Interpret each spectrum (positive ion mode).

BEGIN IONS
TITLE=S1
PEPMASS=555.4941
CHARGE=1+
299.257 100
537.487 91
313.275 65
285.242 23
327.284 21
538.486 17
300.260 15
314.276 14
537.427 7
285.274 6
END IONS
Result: Ion C34H67O5+, likely [M+H]+ of C34H66O5; structure open. Elutes at 544 s.
Annotated peaks: 537.487 = C34H65O4+ (H2O lost); 313.275 = C19H37O3+; 299.257 = C18H35O3+; 285.242 = C17H33O3+

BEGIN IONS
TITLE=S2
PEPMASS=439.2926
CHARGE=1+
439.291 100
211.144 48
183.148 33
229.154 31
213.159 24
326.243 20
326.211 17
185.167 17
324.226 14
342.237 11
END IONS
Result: Ion C22H39N4O5+, likely [M+H]+ of C22H38N4O5; structure open. Class: Polypeptides. Elutes at 179 s.
Candidates for C22H38N4O5 [M+H]+, with the chance of each: CCC(C)C(N)C(=O)N1CCCC1C(=O)NC(CC(C)C)C(=O)N1CCCC1C(=O)O (in silico): 7%; CC(C)CC(N)C(=O)N1CCCC1C(=O)NC(CC(C)C)C(=O)N1CCCC1C(=O)O (in silico): 6%; CCC(C)C(NC(=O)C1CCCN1C(=O)C(N)CC(C)C)C(=O)N1CCCC1C(=O)O (in silico): 4%; not listed: 83%
Annotated peaks: 439.291 = C22H39N4O5+ precursor; 342.237 = C17H32N3O4+ (C5H7NO lost); 326.243 = C17H32N3O3+; 326.211 = C21H28NO2+; 324.226 = C17H30N3O3+; 229.154 = C11H21N2O3+; 213.159 = C11H21N2O2+; 211.144 = C11H19N2O2+; 183.148 = C10H19N2O+

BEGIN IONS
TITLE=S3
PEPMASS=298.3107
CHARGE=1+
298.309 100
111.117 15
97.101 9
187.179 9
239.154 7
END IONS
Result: Ion formula C19H40NO+; adduct and structure open. Elutes at 516 s.
Annotated peaks: 298.309 = C19H40NO+ precursor; 111.117 = C8H15+; 97.101 = C7H13+

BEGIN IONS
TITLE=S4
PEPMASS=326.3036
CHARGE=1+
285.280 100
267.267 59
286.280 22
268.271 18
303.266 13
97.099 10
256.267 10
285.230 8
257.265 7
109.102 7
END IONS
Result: Ion formula C20H40NO2+; adduct and structure open. Elutes at 493 s.
Annotated peaks: 285.280 = C18H37O2+ (C2H3N lost); 267.267 = C18H35O+ (C2H5NO lost); 109.102 = C8H13+; 97.099 = C7H13+

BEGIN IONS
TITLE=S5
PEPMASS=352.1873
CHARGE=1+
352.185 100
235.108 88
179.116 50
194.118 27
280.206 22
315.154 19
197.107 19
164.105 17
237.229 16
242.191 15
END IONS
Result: Ion formula C20H27NNaO3+; adduct and structure open. This ion alone may not settle the call. Elutes at 253 s.
Annotated peaks: 352.185 = C20H27NNaO3+ precursor; 242.191 = C17H24N+; 235.108 = C15H16NaO+; 194.118 = C11H16NO2+

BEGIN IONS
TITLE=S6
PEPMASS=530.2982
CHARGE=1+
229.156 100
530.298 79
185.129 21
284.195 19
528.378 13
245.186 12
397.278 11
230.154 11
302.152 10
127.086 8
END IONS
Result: Ion C27H40N5O6+, likely [M+H]+ of C27H39N5O6; structure open. Elutes at 199 s.
Candidates for C27H39N5O6 [M+H]+, with the chance of each: CC(C)CC(NC(=O)C1CCCN1C(=O)C(Cc1ccccc1)NC(=O)C1CCCN1C(=O)CN)C(=O)O: 16%; CCC(C)C(NC(=O)C1CCCN1C(=O)C(Cc1ccccc1)NC(=O)C1CCCN1C(=O)CN)C(=O)O: 13%; not listed: 71%
Annotated peaks: 530.298 = C27H40N5O6+ precursor; 302.152 = C16H20N3O3+; 245.186 = C12H25N2O3+; 230.154 = C15H20NO+; 185.129 = C9H17N2O2+; 127.086 = C6H11N2O+

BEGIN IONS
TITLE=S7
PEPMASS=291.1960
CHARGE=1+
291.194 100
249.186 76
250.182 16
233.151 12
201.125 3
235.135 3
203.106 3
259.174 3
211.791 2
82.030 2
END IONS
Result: Ion formula C18H27O3+; adduct and structure open. Elutes at 341 s.
Annotated peaks: 291.194 = C18H27O3+ precursor; 249.186 = C16H25O2+ (C2H2O lost); 235.135 = C14H19O3+ (C4H8 lost); 233.151 = C15H21O2+ (C3H6O lost); 201.125 = C14H17O+ (C4H10O2 lost)

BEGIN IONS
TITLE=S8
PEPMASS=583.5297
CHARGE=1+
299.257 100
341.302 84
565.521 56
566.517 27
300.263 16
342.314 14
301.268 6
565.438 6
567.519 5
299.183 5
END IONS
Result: Ion formula probably C36H71O5+. Elutes at 575 s.
Annotated peaks: 565.521 = C36H69O4+ (H2O lost); 341.302 = C21H41O3+; 299.257 = C18H35O3+

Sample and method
Source: Staphylococcus succinus
Acquired on: maXis
Study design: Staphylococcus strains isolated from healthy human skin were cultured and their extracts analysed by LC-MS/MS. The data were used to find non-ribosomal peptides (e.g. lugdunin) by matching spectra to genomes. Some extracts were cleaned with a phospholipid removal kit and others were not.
Sample metadata: medium: Tryptic Soy Broth; material: bacterial culture supernatant extract; setting: healthy human skin isolate; extract: methanol
Dataset: Staphylococcus healthy skin isolates
MassIVE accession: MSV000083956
